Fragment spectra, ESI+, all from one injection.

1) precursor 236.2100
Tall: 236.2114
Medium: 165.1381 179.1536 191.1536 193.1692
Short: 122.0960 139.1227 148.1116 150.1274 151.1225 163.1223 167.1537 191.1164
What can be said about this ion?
Composition C14H26N3+; not identified further. Confidence 0.98. Elutes at 0.3 min.
Annotated peaks: 236.2114 C14H26N3+ precursor; 193.1692 C12H21N2+; 191.1536 C12H19N2+; 179.1536 C11H19N2+; 167.1537 C10H19N2+; 165.1381 C10H17N2+; 151.1225 C9H15N2+; 150.1274 C10H16N+; 148.1116 C10H14N+

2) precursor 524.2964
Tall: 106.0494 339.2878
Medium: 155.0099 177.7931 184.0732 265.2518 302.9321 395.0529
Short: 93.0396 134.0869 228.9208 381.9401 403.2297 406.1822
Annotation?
Lipid LPS 18:1 (C24H46NO9P, [M+H]+); chains and positions are not fixed. Confidence 0.93. Elutes at 0.9 min.
Annotated peaks: 339.2878 C21H39O3+; 265.2518 C18H33O+; 184.0732 C5H15NO4P+; 155.0099 C3H8O5P+; 106.0494 C3H8NO3+

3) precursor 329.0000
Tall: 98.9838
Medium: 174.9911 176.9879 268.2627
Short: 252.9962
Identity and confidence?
C10H14KN2O4S2+; most likely C10H14N2O4S2 as [M+K]+. No structure assigned. Class: Benzene and substituted derivatives. Confidence 1.00. Elutes at 1.5 min.
Annotated peaks: 176.9879 C6H6KN2S+; 98.9838 C2H4KO2+

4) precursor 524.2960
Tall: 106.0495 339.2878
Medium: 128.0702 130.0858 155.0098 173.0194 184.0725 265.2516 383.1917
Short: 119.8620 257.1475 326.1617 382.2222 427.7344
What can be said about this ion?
Lipid LPS 18:1 (C24H46NO9P, [M+H]+); chains and positions are not fixed. Confidence 0.92. Elutes at 4.4 min.
Annotated peaks: 339.2878 C21H39O3+; 265.2516 C18H33O+; 184.0725 C5H15NO4P+; 173.0194 C3H10O6P+; 155.0098 C3H8O5P+; 130.0858 C6H12NO2+; 128.0702 C6H10NO2+; 106.0495 C3H8NO3+

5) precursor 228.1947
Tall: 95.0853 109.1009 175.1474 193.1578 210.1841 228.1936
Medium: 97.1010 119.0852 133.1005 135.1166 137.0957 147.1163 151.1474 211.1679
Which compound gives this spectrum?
Composition C13H26NO2+; not identified further. Class: Fatty Acyls. Confidence 1.00. Elutes at 5.3 min.
Annotated peaks: 228.1936 C13H26NO2+ precursor; 211.1679 C13H23O2+; 210.1841 C13H24NO+; 193.1578 C13H21O+; 175.1474 C13H19+; 151.1474 C11H19+; 147.1163 C11H15+; 135.1166 C10H15+; 133.1005 C10H13+; 119.0852 C9H11+; 109.1009 C8H13+; 97.1010 C7H13+; 95.0853 C7H11+

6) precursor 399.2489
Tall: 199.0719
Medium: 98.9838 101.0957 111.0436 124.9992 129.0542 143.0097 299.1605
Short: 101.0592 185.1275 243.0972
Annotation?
Formula C18H39O7P, ion [M+H]+. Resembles Tri(butoxyethyl)phosphate (CCCCOCCOP(=O)(OCCOCCCC)OCCOCCCC) but not peak for peak; possibly an isomer. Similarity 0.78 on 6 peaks. Elutes at 5.4 min.
Annotated peaks: 299.1605 C12H28O6P+; 243.0972 C8H20O6P+; 199.0719 C6H16O5P+; 143.0097 C2H8O5P+; 124.9992 C2H6O4P+; 101.0957 C6H13O+; 98.9838 H4O4P+

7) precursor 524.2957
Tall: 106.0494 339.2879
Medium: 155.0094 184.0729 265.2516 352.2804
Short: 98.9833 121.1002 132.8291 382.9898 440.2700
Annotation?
Lipid LPS 18:1 (C24H46NO9P, [M+H]+); chains and positions are not fixed. Confidence 0.95. Elutes at 5.4 min.
Annotated peaks: 339.2879 C21H39O3+; 265.2516 C18H33O+; 184.0729 C5H15NO4P+; 155.0094 C3H8O5P+; 106.0494 C3H8NO3+

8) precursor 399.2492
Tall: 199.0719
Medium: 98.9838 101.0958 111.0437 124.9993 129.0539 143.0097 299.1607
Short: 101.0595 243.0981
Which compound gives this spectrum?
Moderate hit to Tri(butoxyethyl)phosphate, CCCCOCCOP(=O)(OCCOCCCC)OCCOCCCC; C18H39O7P as [M+H]+. The formula is firmer than the structure. Belongs to Organic phosphoric acids and derivatives. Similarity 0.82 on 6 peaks. Elutes at 6.4 min.
Annotated peaks: 299.1607 C12H28O6P+; 243.0981 C8H20O6P+; 199.0719 C6H16O5P+; 143.0097 C2H8O5P+; 124.9993 C2H6O4P+

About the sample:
Source: Mus musculus
MS platform: LTQ Orbitrap Velos
Study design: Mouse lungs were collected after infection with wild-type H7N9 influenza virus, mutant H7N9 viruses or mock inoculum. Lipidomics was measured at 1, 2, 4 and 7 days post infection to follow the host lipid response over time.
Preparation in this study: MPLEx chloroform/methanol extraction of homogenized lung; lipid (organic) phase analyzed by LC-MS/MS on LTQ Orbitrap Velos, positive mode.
Material: lung
Time: 1 days
Method: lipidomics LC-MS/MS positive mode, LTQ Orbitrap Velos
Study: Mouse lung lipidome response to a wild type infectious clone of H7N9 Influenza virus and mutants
Tags: omics, lipidomics, H7N9
